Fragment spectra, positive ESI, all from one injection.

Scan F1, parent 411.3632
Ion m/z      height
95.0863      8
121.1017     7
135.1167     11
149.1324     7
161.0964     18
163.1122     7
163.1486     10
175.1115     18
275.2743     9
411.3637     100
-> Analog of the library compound (CC(C)CCCC(C)C1CCC2C3=CC=C4CC(=O)CCC4(C)C3CCC21C); mass difference +28.0313, +C2H4. Likely C29H46O, observed as [M+H]+. The scaffold is a hypothesis. Elutes at 11.0 min.
Annotated peaks: 411.3637 = precursor; 275.2743 = C20H35+; 175.1115 = C12H15O+; 163.1486 = C12H19+; 163.1122 = C11H15O+; 161.0964 = C11H13O+; 149.1324 = C11H17+; 135.1167 = C10H15+; 121.1017 = C9H13+; 95.0863 = C7H11+

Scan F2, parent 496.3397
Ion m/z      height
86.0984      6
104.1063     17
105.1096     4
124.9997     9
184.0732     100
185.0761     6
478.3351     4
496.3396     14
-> Fragments are those of a lysophosphatidylcholine. Mass fits LPC 16:0, C24H50NO7P, as [M+H]+. Elutes at 7.0 min.
Annotated peaks: 496.3396 = precursor; 184.0732 = C5H15NO4P+; 124.9997 = C2H6O4P+; 104.1063 = C5H14NO+

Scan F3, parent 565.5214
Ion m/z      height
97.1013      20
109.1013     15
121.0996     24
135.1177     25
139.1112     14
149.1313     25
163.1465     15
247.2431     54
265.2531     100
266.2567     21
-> The ion is C36H69O4+. Likely class: Fatty Acyls. Confidence 1.00. Elutes at 9.0 min.
Annotated peaks: 265.2531 = C18H33O+; 247.2431 = C18H31+; 139.1112 = C9H15O+; 135.1177 = C10H15+; 109.1013 = C8H13+; 97.1013 = C7H13+

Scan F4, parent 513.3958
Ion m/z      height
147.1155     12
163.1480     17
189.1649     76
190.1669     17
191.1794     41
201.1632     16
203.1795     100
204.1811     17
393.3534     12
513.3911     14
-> The ion is C33H53O4+. Likely class: Prenol lipids. Confidence 1.00. Elutes at 10.3 min.
Annotated peaks: 513.3911 = precursor; 393.3534 = C29H45+; 203.1795 = C15H23+; 201.1632 = C15H21+; 191.1794 = C14H23+; 189.1649 = C14H21+; 163.1480 = C12H19+

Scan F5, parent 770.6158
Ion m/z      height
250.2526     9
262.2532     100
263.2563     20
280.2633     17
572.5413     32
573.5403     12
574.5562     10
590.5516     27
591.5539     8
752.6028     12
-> [M+H]+ of HexCer 38:2;O3, C44H83NO9. Confidence 0.99. Elutes at 11.1 min.
Annotated peaks: 752.6028 = C44H82NO8+ (loss of H2O); 590.5516 = C38H72NO3+; 574.5562 = C38H72NO2+; 573.5403 = C42H69+; 572.5413 = C38H70NO2+; 280.2633 = C18H34NO+; 262.2532 = C18H32N+; 250.2526 = C17H32N+

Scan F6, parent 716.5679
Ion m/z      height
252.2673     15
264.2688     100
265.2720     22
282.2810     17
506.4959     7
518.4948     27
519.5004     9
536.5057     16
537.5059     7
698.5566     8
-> Likely formula C40H77NO9 ([M+H]+, ion C40H78NO9+). Likely class: Sphingolipids. Confidence 1.00. Elutes at 10.2 min.
Annotated peaks: 698.5566 = C40H76NO8+ (loss of H2O); 537.5059 = C38H65O+; 536.5057 = C34H66NO3+; 518.4948 = C34H64NO2+; 506.4959 = C33H64NO2+; 282.2810 = C18H36NO+; 264.2688 = C18H34N+

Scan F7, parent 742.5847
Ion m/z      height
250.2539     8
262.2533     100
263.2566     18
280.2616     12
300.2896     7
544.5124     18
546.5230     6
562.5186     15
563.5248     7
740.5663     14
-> Likely formula C42H79NO9 ([M+H]+, ion C42H80NO9+). Likely class: Sphingolipids. Confidence 0.99. Elutes at 10.4 min.
Annotated peaks: 562.5186 = C36H68NO3+; 546.5230 = C36H68NO2+; 544.5124 = C36H66NO2+; 300.2896 = C18H38NO2+; 262.2533 = C18H32N+; 250.2539 = C17H32N+

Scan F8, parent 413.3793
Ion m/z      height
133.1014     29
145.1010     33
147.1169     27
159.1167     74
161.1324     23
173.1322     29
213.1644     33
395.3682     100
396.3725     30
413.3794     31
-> The ion is C29H49O+. Likely class: Steroids and steroid derivatives. Confidence 0.99. Elutes at 9.1 min.
Annotated peaks: 413.3794 = precursor; 395.3682 = C29H47+ (loss of H2O); 213.1644 = C16H21+; 173.1322 = C13H17+; 161.1324 = C12H17+; 159.1167 = C12H15+; 147.1169 = C11H15+; 145.1010 = C11H13+; 133.1014 = C10H13+

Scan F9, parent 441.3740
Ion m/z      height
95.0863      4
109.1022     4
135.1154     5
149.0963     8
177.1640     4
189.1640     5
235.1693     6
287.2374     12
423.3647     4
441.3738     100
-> [M+H]+ of C30H48O2. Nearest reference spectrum 11-oxo-alpha-amyrin, CC1CCC2(C)CCC3(C)C(=CC(=O)C4C5(C)CCC(O)C(C)(C)C5CCC43C)C2C1C; the fit is partial, so an isomer is as likely. (Lipids and lipid-like molecules / Prenol lipids). Elutes at 9.4 min.
Annotated peaks: 441.3738 = precursor; 423.3647 = C30H47O+ (loss of H2O); 287.2374 = C20H31O+; 235.1693 = C15H23O2+; 189.1640 = C14H21+; 177.1640 = C13H21+; 149.0963 = C10H13O+; 109.1022 = C8H13+; 95.0863 = C7H11+

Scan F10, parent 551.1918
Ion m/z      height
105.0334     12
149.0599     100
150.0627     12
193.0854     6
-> The ion is C30H31O10+. Likely class: Benzene and substituted derivatives. Confidence 0.99. Elutes at 7.1 min.
Annotated peaks: 193.0854 = C11H13O3+; 149.0599 = C9H9O2+; 105.0334 = C7H5O+

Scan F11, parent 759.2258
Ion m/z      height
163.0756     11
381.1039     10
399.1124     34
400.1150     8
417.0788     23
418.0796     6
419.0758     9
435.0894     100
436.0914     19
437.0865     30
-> C27H43N4O19S+ fits the precursor and fragments; [M+H]+ of C27H42N4O19S. Structure not assigned. Elutes at 7.2 min.
Annotated peaks: 163.0756 = C10H11O2+

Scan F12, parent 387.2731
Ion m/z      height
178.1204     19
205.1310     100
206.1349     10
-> The ion is C20H36N4NaO2+. Confidence 0.98. Elutes at 4.1 min.
Annotated peaks: 205.1310 = C10H18N2NaO+; 178.1204 = C9H17NNaO+

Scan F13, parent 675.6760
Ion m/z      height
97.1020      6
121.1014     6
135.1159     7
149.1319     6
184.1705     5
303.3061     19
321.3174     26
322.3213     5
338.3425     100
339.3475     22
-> The ion is C44H87N2O2+. Likely class: Fatty Acyls. Confidence 0.99. Elutes at 9.7 min.
Annotated peaks: 338.3425 = C22H44NO+; 321.3174 = C22H41O+; 303.3061 = C22H39+; 184.1705 = C11H22NO+; 149.1319 = C11H17+; 121.1014 = C9H13+; 97.1020 = C7H13+

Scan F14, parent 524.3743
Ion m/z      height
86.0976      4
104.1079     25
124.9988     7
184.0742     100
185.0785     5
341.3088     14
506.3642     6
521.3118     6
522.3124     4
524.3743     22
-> Lipid: LPC 18:0 (C26H54NO7P, [M+H]+). The spectrum gives chain length, not branching or attachment site. Elutes at 7.6 min.
Annotated peaks: 524.3743 = precursor; 341.3088 = C24H39N+•; 184.0742 = C5H15NO4P+; 104.1079 = C5H14NO+

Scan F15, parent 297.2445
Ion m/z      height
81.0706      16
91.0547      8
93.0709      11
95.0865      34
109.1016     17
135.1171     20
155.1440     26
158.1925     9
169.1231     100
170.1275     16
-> The ion is C18H33O3+. Confidence 1.00. Elutes at 7.5 min.
Annotated peaks: 169.1231 = C10H17O2+; 155.1440 = C10H19O+; 135.1171 = C10H15+; 109.1016 = C8H13+; 95.0865 = C7H11+; 93.0709 = C7H9+; 91.0547 = C7H7+; 81.0706 = C6H9+

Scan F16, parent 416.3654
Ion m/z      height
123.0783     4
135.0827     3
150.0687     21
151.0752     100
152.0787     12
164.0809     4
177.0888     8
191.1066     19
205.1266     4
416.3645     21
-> Unknown. Elutes at 10.8 min.

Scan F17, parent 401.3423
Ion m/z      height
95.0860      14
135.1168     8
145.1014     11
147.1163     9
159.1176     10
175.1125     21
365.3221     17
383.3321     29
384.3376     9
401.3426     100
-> Likely formula C27H44O2 ([M+H]+, ion C27H45O2+). Likely class: Steroids and steroid derivatives. Confidence 0.88. Elutes at 9.4 min.
Chance of each structure for C27H44O2 [M+H]+: CC(C)CCCC(C)C1CCC2C3CC(O)C4=CC(=O)CCC4(C)C3CCC12C, p=15%; CC(C)CCCC(C)C1CCC2C3CCC45OC4C(=O)CCC5(C)C3CCC12C, p=8%; CC(C)CCCC(C)C1CCC2C3C(O)CC4=CCC(=O)CC4(C)C3CCC12C, p=7%; not listed, p=70%
Annotated peaks: 401.3426 = precursor; 383.3321 = C27H43O+ (loss of H2O); 365.3221 = C27H41+ (loss of 2 H2O); 175.1125 = C12H15O+; 159.1176 = C12H15+; 147.1163 = C11H15+; 145.1014 = C11H13+; 135.1168 = C10H15+; 95.0860 = C7H11+

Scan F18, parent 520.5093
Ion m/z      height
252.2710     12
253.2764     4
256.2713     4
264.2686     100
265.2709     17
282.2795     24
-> Fragments are those of a ceramide. Mass fits Cer 18:1;O2/16:0, C34H67NO3, as [M+H-H2O]+. Elutes at 11.3 min.
Annotated peaks: 282.2795 = C18H36NO+; 264.2686 = C18H34N+

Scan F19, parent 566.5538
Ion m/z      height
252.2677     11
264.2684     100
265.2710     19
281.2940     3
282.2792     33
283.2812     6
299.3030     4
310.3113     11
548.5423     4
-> Lipid: Cer 18:1;O2/18:0 (C36H71NO3, [M+H]+). Double-bond positions are not determined. Elutes at 12.0 min.
Annotated peaks: 548.5423 = C36H70NO2+ (loss of H2O); 310.3113 = C20H40NO+; 282.2792 = C18H36NO+; 264.2684 = C18H34N+; 252.2677 = C17H34N+

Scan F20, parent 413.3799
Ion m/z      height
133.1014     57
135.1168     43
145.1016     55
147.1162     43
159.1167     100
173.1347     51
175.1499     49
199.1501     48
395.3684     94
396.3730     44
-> The ion is C29H49O+. Likely class: Steroids and steroid derivatives. Confidence 1.00. Elutes at 8.6 min.
Annotated peaks: 395.3684 = C29H47+ (loss of H2O); 159.1167 = C12H15+; 147.1162 = C11H15+; 145.1016 = C11H13+; 135.1168 = C10H15+; 133.1014 = C10H13+

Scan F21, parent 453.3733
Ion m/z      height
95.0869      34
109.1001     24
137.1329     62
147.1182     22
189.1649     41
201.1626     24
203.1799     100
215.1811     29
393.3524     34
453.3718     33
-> The ion is C31H49O2+. Confidence 0.99. Elutes at 10.3 min.
Annotated peaks: 453.3718 = precursor; 393.3524 = C29H45+ (loss of C2H4O2); 203.1799 = C15H23+; 189.1649 = C14H21+; 137.1329 = C10H17+

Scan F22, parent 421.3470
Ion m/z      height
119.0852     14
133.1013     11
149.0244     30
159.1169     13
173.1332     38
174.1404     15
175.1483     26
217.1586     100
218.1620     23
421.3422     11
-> The ion is C30H45O+. Confidence 0.98. Elutes at 10.0 min.
Annotated peaks: 421.3422 = precursor; 217.1586 = C15H21O+; 175.1483 = C13H19+; 174.1404 = C13H18+•; 173.1332 = C13H17+; 159.1169 = C12H15+; 133.1013 = C10H13+; 119.0852 = C9H11+

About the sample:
Sample origin: Homo sapiens
Acquired on: maXis
Study design: Untargeted LC-MS/MS metabolomics of human fecal samples extracted with methanol.
Preparation in this study: Standard methanol extraction of feces; C18 reversed-phase UHPLC; Bruker maXis Impact Q-TOF, positive mode LC-MS/MS.
Extract: methanol
Material: feces
Method: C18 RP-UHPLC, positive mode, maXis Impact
Title: DDW fecal samples
